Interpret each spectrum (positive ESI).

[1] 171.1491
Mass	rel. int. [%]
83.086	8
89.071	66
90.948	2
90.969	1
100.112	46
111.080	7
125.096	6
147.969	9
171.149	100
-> Ion C9H19N2O+, likely [M+H]+ of C9H18N2O; structure open. (p = 0.98). Observed at 7.6 min.
Candidates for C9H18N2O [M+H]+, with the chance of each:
1-Cyclohexyl-3-ethylurea, CCNC(=O)NC1CCCCC1 (0.24)
2-amino-N-cyclohexylpropanamide, CC(N)C(=O)NC1CCCCC1 (0.07)
not listed (0.69)
Assigned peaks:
m/z 171.149 C9H19N2O+ precursor
m/z 125.096 C8H13O+
m/z 111.080 C7H11O+
m/z 100.112 C6H14N+
m/z 89.071 C3H9N2O+
m/z 83.086 C6H11+

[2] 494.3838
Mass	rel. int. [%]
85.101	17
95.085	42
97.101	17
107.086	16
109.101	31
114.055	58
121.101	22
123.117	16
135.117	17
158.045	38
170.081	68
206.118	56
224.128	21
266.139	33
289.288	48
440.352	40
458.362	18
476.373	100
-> Ion C29H52NO5+, likely [M+H]+ of C29H51NO5; structure open. (p = 0.86). Observed at 7.6 min.
Assigned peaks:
m/z 476.373 C29H50NO4+
m/z 458.362 C29H48NO3+
m/z 440.352 C29H46NO2+
m/z 289.288 C21H37+
m/z 266.139 C14H20NO4+
m/z 224.128 C12H18NO3+
m/z 206.118 C12H16NO2+
m/z 170.081 C8H12NO3+
m/z 158.045 C6H8NO4+
m/z 135.117 C10H15+
m/z 123.117 C9H15+
m/z 121.101 C9H13+
m/z 114.055 C5H8NO2+
m/z 109.101 C8H13+
m/z 107.086 C8H11+
m/z 97.101 C7H13+
m/z 95.085 C7H11+
m/z 85.101 C6H13+

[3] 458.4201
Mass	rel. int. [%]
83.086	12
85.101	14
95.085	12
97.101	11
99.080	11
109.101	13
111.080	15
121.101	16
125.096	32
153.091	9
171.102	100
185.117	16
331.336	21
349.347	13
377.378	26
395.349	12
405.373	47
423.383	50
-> Ion C27H56NO4+, likely [M+NH4]+ of C27H52O4; structure open. (p = 0.97). Observed at 7.6 min.
Assigned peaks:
m/z 423.383 C27H51O3+
m/z 405.373 C27H49O2+
m/z 377.378 C26H49O+
m/z 349.347 C24H45O+
m/z 331.336 C24H43+
m/z 185.117 C10H17O3+
m/z 171.102 C9H15O3+
m/z 153.091 C9H13O2+
m/z 125.096 C8H13O+
m/z 121.101 C9H13+
m/z 111.080 C7H11O+
m/z 109.101 C8H13+
m/z 99.080 C6H11O+
m/z 97.101 C7H13+
m/z 95.085 C7H11+
m/z 85.101 C6H13+
m/z 83.086 C6H11+

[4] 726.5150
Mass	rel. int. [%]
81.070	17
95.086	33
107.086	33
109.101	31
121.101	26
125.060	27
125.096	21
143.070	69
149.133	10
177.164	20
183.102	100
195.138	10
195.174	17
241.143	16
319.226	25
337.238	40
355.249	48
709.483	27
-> Ion C40H72NO10+, likely [M+NH4]+ of C40H68O10; structure open. (p = 0.97). Observed at 7.7 min.
Assigned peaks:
m/z 355.249 C20H35O5+
m/z 337.238 C20H33O4+
m/z 319.226 C20H31O3+
m/z 241.143 C13H21O4+
m/z 195.174 C13H23O+
m/z 195.138 C12H19O2+
m/z 183.102 C10H15O3+
m/z 177.164 C13H21+
m/z 149.133 C11H17+
m/z 143.070 C7H11O3+
m/z 125.096 C8H13O+
m/z 125.060 C7H9O2+
m/z 121.101 C9H13+
m/z 109.101 C8H13+
m/z 107.086 C8H11+
m/z 95.086 C7H11+
m/z 81.070 C6H9+

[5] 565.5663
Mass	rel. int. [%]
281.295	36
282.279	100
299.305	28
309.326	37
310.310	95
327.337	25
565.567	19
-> The ion is C36H73N2O2+. Class: Fatty Acyls. (p = 1.00). Observed at 7.9 min.
Assigned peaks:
m/z 565.567 C36H73N2O2+ precursor
m/z 327.337 C20H43N2O+
m/z 310.310 C20H40NO+
m/z 309.326 C20H41N2+
m/z 299.305 C18H39N2O+
m/z 282.279 C18H36NO+
m/z 281.295 C18H37N2+

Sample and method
Sample origin: Homo sapiens
MS platform: Q Exactive
Clinical group: no disease reported
Method: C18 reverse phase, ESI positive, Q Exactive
Extract: methanol-water (1:1)
Material: tooth powder
Study: phase2 1000 teeth
Tags: Teeth, Stains
